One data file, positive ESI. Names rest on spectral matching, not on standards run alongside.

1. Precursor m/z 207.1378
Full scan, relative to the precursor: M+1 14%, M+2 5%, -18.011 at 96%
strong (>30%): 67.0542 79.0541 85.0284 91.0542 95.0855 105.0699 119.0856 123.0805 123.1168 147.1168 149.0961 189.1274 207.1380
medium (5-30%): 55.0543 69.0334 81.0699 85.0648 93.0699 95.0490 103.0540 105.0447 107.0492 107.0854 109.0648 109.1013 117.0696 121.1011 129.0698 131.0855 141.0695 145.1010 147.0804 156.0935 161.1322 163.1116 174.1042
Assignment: Composition C13H19O2+; not identified further. Retention time: 4.7 min. Collision energy 60.
Fragment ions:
- 207.1380: C13H19O2+ precursor
- 189.1274: C13H17O+
- 174.1042: C12H14O+•
- 163.1116: C11H15O+
- 161.1322: C12H17+
- 156.0935: C12H12+•
- 149.0961: C10H13O+
- 147.1168: C11H15+
- 147.0804: C10H11O+
- 145.1010: C11H13+
- 141.0695: C11H9+
- 131.0855: C10H11+
- 129.0698: C10H9+
- 123.1168: C9H15+
- 123.0805: C8H11O+
- 121.1011: C9H13+
- 119.0856: C9H11+
- 117.0696: C9H9+
- 109.1013: C8H13+
- 109.0648: C7H9O+
- 107.0854: C8H11+
- 107.0492: C7H7O+
- 105.0699: C8H9+
- 103.0540: C8H7+
- 95.0855: C7H11+
- 95.0490: C6H7O+
- 93.0699: C7H9+
- 91.0542: C7H7+
- 85.0648: C5H9O+
- 85.0284: C4H5O2+
- 81.0699: C6H9+
- 79.0541: C6H7+
- 69.0334: C4H5O+
- 67.0542: C5H7+
- 55.0543: C4H7+

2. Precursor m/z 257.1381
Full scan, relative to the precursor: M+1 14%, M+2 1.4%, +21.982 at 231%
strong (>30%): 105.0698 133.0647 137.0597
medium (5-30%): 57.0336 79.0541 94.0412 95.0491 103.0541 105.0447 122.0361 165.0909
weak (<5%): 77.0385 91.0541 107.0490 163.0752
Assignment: Likely formula C13H20O5 ([M+H]+, ion C13H21O5+). Retention time: 4.7 min. Collision energy 60.
Fragment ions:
- 165.0909: C10H13O2+
- 137.0597: C8H9O2+
- 133.0647: C9H9O+
- 122.0361: C7H6O2+•
- 107.0490: C7H7O+
- 105.0698: C8H9+
- 103.0541: C8H7+
- 95.0491: C6H7O+
- 94.0412: C6H6O+•
- 91.0541: C7H7+
- 79.0541: C6H7+
- 57.0336: C3H5O+
Candidates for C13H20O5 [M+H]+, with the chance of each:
- 2-[4-(3-Hydroxypropyl)-2-methoxyphenoxy]-1,3-propanediol, COc1cc(CCCO)ccc1OC(CO)CO (50%)
- none of these (50%)

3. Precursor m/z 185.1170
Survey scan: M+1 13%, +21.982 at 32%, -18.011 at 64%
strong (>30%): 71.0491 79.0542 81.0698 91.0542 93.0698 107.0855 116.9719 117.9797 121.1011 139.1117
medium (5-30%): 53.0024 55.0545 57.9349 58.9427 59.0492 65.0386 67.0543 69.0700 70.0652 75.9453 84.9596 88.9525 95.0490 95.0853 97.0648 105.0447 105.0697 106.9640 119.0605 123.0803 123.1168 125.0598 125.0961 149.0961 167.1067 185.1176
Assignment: Likely formula C10H16O3 ([M+H]+, ion C10H17O3+). Retention time: 4.7 min. Collision energy 60.
Fragment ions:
- 185.1176: C10H17O3+ precursor
- 167.1067: C10H15O2+
- 149.0961: C10H13O+
- 139.1117: C9H15O+
- 125.0961: C8H13O+
- 125.0598: C7H9O2+
- 123.1168: C9H15+
- 123.0803: C8H11O+
- 121.1011: C9H13+
- 107.0855: C8H11+
- 105.0697: C8H9+
- 97.0648: C6H9O+
- 95.0853: C7H11+
- 95.0490: C6H7O+
- 93.0698: C7H9+
- 91.0542: C7H7+
- 81.0698: C6H9+
- 79.0542: C6H7+
- 71.0491: C4H7O+
- 69.0700: C5H9+
- 67.0543: C5H7+
- 65.0386: C5H5+
- 59.0492: C3H7O+
- 55.0545: C4H7+
- 53.0024: C3HO+

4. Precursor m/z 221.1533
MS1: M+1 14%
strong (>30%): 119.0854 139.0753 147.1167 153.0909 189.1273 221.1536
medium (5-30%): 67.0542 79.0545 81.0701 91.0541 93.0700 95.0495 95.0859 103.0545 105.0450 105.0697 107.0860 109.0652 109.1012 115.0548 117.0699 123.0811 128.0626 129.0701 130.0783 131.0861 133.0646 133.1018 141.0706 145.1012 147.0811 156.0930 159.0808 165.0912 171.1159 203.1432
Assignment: Composition C14H21O2+; not identified further. Retention time: 4.8 min. Collision energy 60.
Fragment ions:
- 221.1536: C14H21O2+ precursor
- 203.1432: C14H19O+
- 189.1273: C13H17O+
- 171.1159: C13H15+
- 165.0912: C10H13O2+
- 159.0808: C11H11O+
- 156.0930: C12H12+•
- 153.0909: C9H13O2+
- 147.1167: C11H15+
- 147.0811: C10H11O+
- 145.1012: C11H13+
- 141.0706: C11H9+
- 139.0753: C8H11O2+
- 133.1018: C10H13+
- 133.0646: C9H9O+
- 131.0861: C10H11+
- 123.0811: C8H11O+
- 119.0854: C9H11+
- 117.0699: C9H9+
- 115.0548: C9H7+
- 109.1012: C8H13+
- 109.0652: C7H9O+
- 107.0860: C8H11+
- 105.0697: C8H9+
- 103.0545: C8H7+
- 95.0859: C7H11+
- 95.0495: C6H7O+
- 93.0700: C7H9+
- 91.0541: C7H7+
- 81.0701: C6H9+
- 79.0545: C6H7+
- 67.0542: C5H7+

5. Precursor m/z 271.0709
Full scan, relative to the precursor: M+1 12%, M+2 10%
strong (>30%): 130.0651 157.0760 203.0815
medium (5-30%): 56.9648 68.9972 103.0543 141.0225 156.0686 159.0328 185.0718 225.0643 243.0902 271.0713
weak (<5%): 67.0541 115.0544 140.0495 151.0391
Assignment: Composition C14H11N2O4+; not identified further. This ion alone may not settle the call. Retention time: 4.7 min. Collision energy 60.
Fragment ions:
- 271.0713: C14H11N2O4+ precursor
- 185.0718: C11H9N2O+
- 157.0760: C10H9N2+
- 151.0391: C8H7O3+
- 140.0495: C10H6N+
- 130.0651: C9H8N+
- 103.0543: C8H7+
- 68.9972: C3HO2+

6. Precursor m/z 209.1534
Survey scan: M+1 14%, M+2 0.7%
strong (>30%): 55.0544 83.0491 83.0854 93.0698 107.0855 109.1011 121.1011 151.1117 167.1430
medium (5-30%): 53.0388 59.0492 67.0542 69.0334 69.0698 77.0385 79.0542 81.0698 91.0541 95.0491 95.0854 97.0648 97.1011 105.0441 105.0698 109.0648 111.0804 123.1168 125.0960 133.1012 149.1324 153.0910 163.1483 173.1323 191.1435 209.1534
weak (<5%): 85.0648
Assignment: Composition C13H21O2+; not identified further. Possibly formed in the source. Retention time: 4.7 min. Collision energy 60.
Fragment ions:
- 209.1534: C13H21O2+ precursor
- 191.1435: C13H19O+
- 173.1323: C13H17+
- 167.1430: C11H19O+
- 163.1483: C12H19+
- 153.0910: C9H13O2+
- 151.1117: C10H15O+
- 149.1324: C11H17+
- 133.1012: C10H13+
- 125.0960: C8H13O+
- 123.1168: C9H15+
- 121.1011: C9H13+
- 111.0804: C7H11O+
- 109.1011: C8H13+
- 109.0648: C7H9O+
- 107.0855: C8H11+
- 105.0698: C8H9+
- 97.1011: C7H13+
- 97.0648: C6H9O+
- 95.0854: C7H11+
- 95.0491: C6H7O+
- 93.0698: C7H9+
- 91.0541: C7H7+
- 85.0648: C5H9O+
- 83.0854: C6H11+
- 83.0491: C5H7O+
- 81.0698: C6H9+
- 79.0542: C6H7+
- 77.0385: C6H5+
- 69.0698: C5H9+
- 69.0334: C4H5O+
- 67.0542: C5H7+
- 59.0492: C3H7O+
- 55.0544: C4H7+
- 53.0388: C4H5+

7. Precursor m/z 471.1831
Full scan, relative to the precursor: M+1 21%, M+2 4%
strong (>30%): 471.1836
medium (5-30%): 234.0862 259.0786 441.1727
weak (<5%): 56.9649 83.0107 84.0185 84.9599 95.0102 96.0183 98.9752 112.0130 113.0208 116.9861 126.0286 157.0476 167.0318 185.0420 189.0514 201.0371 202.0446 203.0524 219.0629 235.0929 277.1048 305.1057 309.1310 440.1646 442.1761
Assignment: Likely formula C20H32O11 ([M+Na]+, ion C20H32NaO11+). Class: Benzene and substituted derivatives. Retention time: 4.7 min. Collision energy 60.
Fragment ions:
- 471.1836: C20H32NaO11+ precursor
- 441.1727: C19H30NaO10+
- 440.1646: C19H29NaO10+•
- 309.1310: C14H22NaO6+
- 277.1048: C13H18NaO5+
- 259.0786: C9H16NaO7+
- 235.0929: C11H16NaO4+
- 234.0862: C11H15NaO4+•
- 219.0629: C10H12NaO4+
- 203.0524: C6H12NaO6+
- 201.0371: C6H10NaO6+
- 189.0514: C9H10NaO3+
- 185.0420: C6H10NaO5+
- 167.0318: C6H8NaO4+
- 113.0208: C3H6NaO3+
- 95.0102: C3H4NaO2+
- 83.0107: C2H4NaO2+
Candidates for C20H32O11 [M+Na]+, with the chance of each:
- COc1cc(CCCO)cc(OC)c1OC(CO)COC1OC(CO)C(O)C(O)C1O (in silico) (19%)
- COc1cc(OC(CO)COC2OC(CO)C(O)C(O)C2O)c(OC)cc1CCCO (13%)
- none of these (68%)

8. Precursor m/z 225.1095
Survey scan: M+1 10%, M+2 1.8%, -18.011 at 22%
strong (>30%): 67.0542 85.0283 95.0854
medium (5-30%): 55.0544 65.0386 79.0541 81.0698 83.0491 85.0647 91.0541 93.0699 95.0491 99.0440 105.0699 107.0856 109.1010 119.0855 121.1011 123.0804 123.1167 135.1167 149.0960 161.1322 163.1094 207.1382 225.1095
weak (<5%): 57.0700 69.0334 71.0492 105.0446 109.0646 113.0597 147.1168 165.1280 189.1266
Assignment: Likely formula C10H18O4 ([M+Na]+, ion C10H18NaO4+). Retention time: 4.7 min. Collision energy 60.
Fragment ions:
- 225.1095: C10H18NaO4+ precursor
- 163.1094: C9H16NaO+
- 149.0960: C10H13O+
- 123.1167: C9H15+
- 123.0804: C8H11O+
- 121.1011: C9H13+
- 119.0855: C9H11+
- 113.0597: C6H9O2+
- 109.1010: C8H13+
- 109.0646: C7H9O+
- 107.0856: C8H11+
- 105.0699: C8H9+
- 99.0440: C5H7O2+
- 95.0854: C7H11+
- 95.0491: C6H7O+
- 93.0699: C7H9+
- 91.0541: C7H7+
- 85.0647: C5H9O+
- 85.0283: C4H5O2+
- 83.0491: C5H7O+
- 81.0698: C6H9+
- 79.0541: C6H7+
- 71.0492: C4H7O+
- 67.0542: C5H7+
- 65.0386: C5H5+
- 57.0700: C4H9+
- 55.0544: C4H7+

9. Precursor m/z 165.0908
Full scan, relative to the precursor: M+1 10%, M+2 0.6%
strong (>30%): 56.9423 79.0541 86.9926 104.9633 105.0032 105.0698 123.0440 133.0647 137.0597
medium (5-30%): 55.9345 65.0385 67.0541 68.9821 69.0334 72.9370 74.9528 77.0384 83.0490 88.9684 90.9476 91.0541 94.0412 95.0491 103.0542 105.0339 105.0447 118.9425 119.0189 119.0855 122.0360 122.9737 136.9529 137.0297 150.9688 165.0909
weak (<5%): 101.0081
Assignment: Composition C10H13O2+; not identified further. Retention time: 4.7 min. Collision energy 60.
Fragment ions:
- 165.0909: C10H13O2+ precursor
- 137.0597: C8H9O2+
- 133.0647: C9H9O+
- 123.0440: C7H7O2+
- 122.0360: C7H6O2+•
- 119.0855: C9H11+
- 105.0698: C8H9+
- 105.0339: C7H5O+
- 103.0542: C8H7+
- 95.0491: C6H7O+
- 94.0412: C6H6O+•
- 91.0541: C7H7+
- 83.0490: C5H7O+
- 79.0541: C6H7+
- 77.0384: C6H5+
- 69.0334: C4H5O+
- 67.0541: C5H7+
- 65.0385: C5H5+

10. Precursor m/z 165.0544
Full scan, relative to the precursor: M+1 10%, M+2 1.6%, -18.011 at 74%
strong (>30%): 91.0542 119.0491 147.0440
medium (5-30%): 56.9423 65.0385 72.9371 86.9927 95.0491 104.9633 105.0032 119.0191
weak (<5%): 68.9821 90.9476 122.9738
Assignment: Composition C9H9O3+; not identified further. Class: Cinnamic acids and derivatives. Possibly formed in the source. Retention time: 4.8 min. Collision energy 60.
Fragment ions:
- 147.0440: C9H7O2+
- 119.0491: C8H7O+
- 95.0491: C6H7O+
- 91.0542: C7H7+
- 65.0385: C5H5+

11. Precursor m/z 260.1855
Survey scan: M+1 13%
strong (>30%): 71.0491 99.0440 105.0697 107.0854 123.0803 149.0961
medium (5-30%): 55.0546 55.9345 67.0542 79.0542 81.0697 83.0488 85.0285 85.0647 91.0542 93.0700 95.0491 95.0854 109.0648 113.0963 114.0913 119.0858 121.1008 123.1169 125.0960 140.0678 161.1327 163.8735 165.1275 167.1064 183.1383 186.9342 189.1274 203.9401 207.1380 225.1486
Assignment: Composition C13H26NO4+; not identified further. Retention time: 4.7 min. Collision energy 60.
Fragment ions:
- 225.1486: C13H21O3+
- 207.1380: C13H19O2+
- 189.1274: C13H17O+
- 183.1383: C11H19O2+
- 167.1064: C10H15O2+
- 165.1275: C11H17O+
- 161.1327: C12H17+
- 149.0961: C10H13O+
- 125.0960: C8H13O+
- 123.1169: C9H15+
- 123.0803: C8H11O+
- 121.1008: C9H13+
- 119.0858: C9H11+
- 113.0963: C7H13O+
- 109.0648: C7H9O+
- 107.0854: C8H11+
- 105.0697: C8H9+
- 99.0440: C5H7O2+
- 95.0854: C7H11+
- 95.0491: C6H7O+
- 93.0700: C7H9+
- 91.0542: C7H7+
- 85.0647: C5H9O+
- 85.0285: C4H5O2+
- 83.0488: C5H7O+
- 81.0697: C6H9+
- 79.0542: C6H7+
- 71.0491: C4H7O+
- 67.0542: C5H7+
- 55.0546: C4H7+

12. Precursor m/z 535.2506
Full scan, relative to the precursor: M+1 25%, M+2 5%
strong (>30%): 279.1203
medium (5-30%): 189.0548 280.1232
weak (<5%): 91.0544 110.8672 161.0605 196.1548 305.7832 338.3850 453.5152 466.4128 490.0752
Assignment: Likely formula C13H20O5 ([2M+Na]+, ion C26H40NaO10+). This ion alone may not settle the call. Retention time: 4.7 min. Collision energy 60.
Fragment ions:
- 279.1203: C13H20NaO5+
- 189.0548: C11H9O3+

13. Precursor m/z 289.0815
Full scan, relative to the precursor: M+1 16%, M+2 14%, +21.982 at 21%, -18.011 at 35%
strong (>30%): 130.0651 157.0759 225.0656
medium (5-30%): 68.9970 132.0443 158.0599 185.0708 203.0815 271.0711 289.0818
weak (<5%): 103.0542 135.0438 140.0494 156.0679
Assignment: Composition C14H13N2O5+; not identified further. Retention time: 4.7 min. Collision energy 60.
Fragment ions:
- 289.0818: C14H13N2O5+ precursor
- 271.0711: C14H11N2O4+
- 225.0656: C13H9N2O2+
- 203.0815: C11H11N2O2+
- 185.0708: C11H9N2O+
- 158.0599: C10H8NO+
- 157.0759: C10H9N2+
- 132.0443: C8H6NO+
- 130.0651: C9H8N+
- 68.9970: C3HO2+

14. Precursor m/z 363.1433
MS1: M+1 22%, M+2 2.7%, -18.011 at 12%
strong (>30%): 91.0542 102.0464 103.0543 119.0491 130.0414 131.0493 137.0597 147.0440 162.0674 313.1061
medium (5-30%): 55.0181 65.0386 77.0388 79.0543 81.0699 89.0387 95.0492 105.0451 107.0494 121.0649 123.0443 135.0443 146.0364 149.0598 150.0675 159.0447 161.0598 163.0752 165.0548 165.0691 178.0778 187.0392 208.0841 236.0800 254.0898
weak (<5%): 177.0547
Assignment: Likely formula C19H22O7 ([M+H]+, ion C19H23O7+). Retention time: 4.7 min. Collision energy 60.
Fragment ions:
- 313.1061: C18H17O5+
- 187.0392: C11H7O3+
- 177.0547: C10H9O3+
- 165.0691: C13H9+
- 165.0548: C9H9O3+
- 163.0752: C10H11O2+
- 162.0674: C10H10O2+•
- 161.0598: C10H9O2+
- 159.0447: C10H7O2+
- 150.0675: C9H10O2+•
- 149.0598: C9H9O2+
- 147.0440: C9H7O2+
- 137.0597: C8H9O2+
- 135.0443: C8H7O2+
- 131.0493: C9H7O+
- 130.0414: C9H6O+•
- 123.0443: C7H7O2+
- 121.0649: C8H9O+
- 119.0491: C8H7O+
- 107.0494: C7H7O+
- 103.0543: C8H7+
- 102.0464: C8H6+•
- 95.0492: C6H7O+
- 91.0542: C7H7+
- 89.0387: C7H5+
- 81.0699: C6H9+
- 79.0543: C6H7+
- 77.0388: C6H5+
- 65.0386: C5H5+
- 55.0181: C3H3O+

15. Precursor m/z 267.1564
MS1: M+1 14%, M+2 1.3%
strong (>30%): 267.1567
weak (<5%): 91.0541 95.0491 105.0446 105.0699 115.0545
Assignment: Likely formula C13H24O4 ([M+Na]+, ion C13H24NaO4+). This ion alone may not settle the call. Retention time: 4.7 min. Collision energy 60.
Fragment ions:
- 267.1567: C13H24NaO4+ precursor
- 115.0545: C9H7+
- 105.0699: C8H9+
- 95.0491: C6H7O+
- 91.0541: C7H7+

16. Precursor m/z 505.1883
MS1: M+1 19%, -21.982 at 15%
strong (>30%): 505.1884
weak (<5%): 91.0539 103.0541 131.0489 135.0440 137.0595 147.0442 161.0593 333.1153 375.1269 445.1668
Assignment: Ion C20H34NaO13+; neutral C20H34O13, RDBE 4; structure open. Retention time: 4.7 min. Collision energy 60.
Fragment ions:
- 505.1884: C20H34NaO13+ precursor
- 445.1668: C18H30NaO11+
- 375.1269: C14H24NaO10+
- 333.1153: C12H22NaO9+
- 161.0593: C10H9O2+
- 147.0442: C9H7O2+
- 137.0595: C8H9O2+
- 135.0440: C8H7O2+
- 131.0489: C9H7O+
- 103.0541: C8H7+
- 91.0539: C7H7+

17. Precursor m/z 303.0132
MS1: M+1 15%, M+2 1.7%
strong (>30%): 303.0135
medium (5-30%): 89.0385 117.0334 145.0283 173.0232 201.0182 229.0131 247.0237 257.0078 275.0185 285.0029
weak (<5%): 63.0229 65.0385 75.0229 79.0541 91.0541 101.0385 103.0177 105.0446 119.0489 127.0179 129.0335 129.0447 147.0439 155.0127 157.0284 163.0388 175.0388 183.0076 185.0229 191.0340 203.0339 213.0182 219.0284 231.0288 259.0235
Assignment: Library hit: Ellagic acid; C14H6O8; [M+H]+; o1c(=O)c2cc(O)c(O)c3oc(=O)c4cc(O)c(O)c1c4c32. (Phenylpropanoids and polyketides / Tannins). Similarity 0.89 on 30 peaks. Retention time: 4.8 min. Collision energy 60.
Fragment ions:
- 303.0135: C14H7O8+ precursor
- 275.0185: C13H7O7+
- 247.0237: C12H7O6+
- 231.0288: C12H7O5+
- 219.0284: C11H7O5+
- 203.0339: C11H7O4+

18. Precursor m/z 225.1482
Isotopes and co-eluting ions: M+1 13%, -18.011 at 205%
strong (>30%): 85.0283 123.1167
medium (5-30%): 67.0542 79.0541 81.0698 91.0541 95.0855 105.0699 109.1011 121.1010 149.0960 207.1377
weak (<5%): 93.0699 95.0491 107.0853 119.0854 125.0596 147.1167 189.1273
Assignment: Composition C13H21O3+; not identified further. Retention time: 4.8 min. Collision energy 60.
Fragment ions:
- 207.1377: C13H19O2+
- 149.0960: C10H13O+
- 125.0596: C7H9O2+
- 123.1167: C9H15+
- 121.1010: C9H13+
- 119.0854: C9H11+
- 109.1011: C8H13+
- 107.0853: C8H11+
- 105.0699: C8H9+
- 95.0855: C7H11+
- 93.0699: C7H9+
- 91.0541: C7H7+
- 85.0283: C4H5O2+
- 81.0698: C6H9+
- 79.0541: C6H7+
- 67.0542: C5H7+

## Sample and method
Organism: Quercus ilex
Acquired on: Thermo Q Exactive Orbitrap
Study design: Holm oak seedlings from two populations were either kept well watered and uninoculated or exposed to combined stress (Phytophthora cinnamomi inoculation plus withheld water). Leaf metabolomes were compared on day 12 to find pathways tied to pathogen and drought response.
Run details: time: day 12; method: positive mode; treatment: combined stress (P. cinnamomi inoculation plus drought); material: leaf; chromatography: Reversed phase; ACQUITY UPLC BEH C18 (100 x 2.1mm,1.7um)
Data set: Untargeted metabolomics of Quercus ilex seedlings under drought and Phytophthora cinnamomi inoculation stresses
